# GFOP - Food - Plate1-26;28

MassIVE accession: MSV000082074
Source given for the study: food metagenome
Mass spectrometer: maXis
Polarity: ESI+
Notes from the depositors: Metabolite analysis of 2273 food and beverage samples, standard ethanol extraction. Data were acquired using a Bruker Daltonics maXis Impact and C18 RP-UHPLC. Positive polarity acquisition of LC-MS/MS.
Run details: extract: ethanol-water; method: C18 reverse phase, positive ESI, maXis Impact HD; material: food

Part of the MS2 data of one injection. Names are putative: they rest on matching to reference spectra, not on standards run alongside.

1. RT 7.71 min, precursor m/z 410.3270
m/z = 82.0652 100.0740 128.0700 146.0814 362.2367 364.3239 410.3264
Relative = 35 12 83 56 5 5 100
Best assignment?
Ion C24H44NO4+, likely [M+H]+ of C24H43NO4; structure open. Class: Carboxylic acids and derivatives. Estimated probability 0.82.
Possible structures for C24H43NO4 [M+H]+ (probability): 13% CCCCCCCCC=CCCCCCCCC(=O)OC1CC(C(=O)O)N(C)C1 (in silico); 4% CCCCCCCCC=CCCCCCCCC(=O)OC1CCNC(C(=O)O)C1 (in silico); 83% none of these
Annotated peaks: 82.0652 C5H8N+; 128.0700 C6H10NO2+; 146.0814 C6H12NO3+; 410.3264 C24H44NO4+ precursor

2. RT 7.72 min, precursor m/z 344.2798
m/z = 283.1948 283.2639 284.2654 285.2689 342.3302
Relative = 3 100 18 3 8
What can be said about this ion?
Ion formula C19H38NO4+; adduct and structure open. Estimated probability 0.93.
Annotated peaks: 283.2639 C18H35O2+

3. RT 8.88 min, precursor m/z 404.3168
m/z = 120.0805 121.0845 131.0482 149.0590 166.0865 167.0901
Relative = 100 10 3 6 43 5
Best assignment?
Phe-C16:0, C25H41NO3, [M+H]+, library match (level 2). SMILES CCCCCCCCCCCCCCCC(=O)NC(Cc1ccccc1)C(=O)O Alternative with the same formula: FA 16:0 amide of phenylalanine.
Annotated peaks: 120.0805 C8H10N+; 131.0482 C9H7O+; 149.0590 C9H9O2+; 166.0865 C9H12NO2+
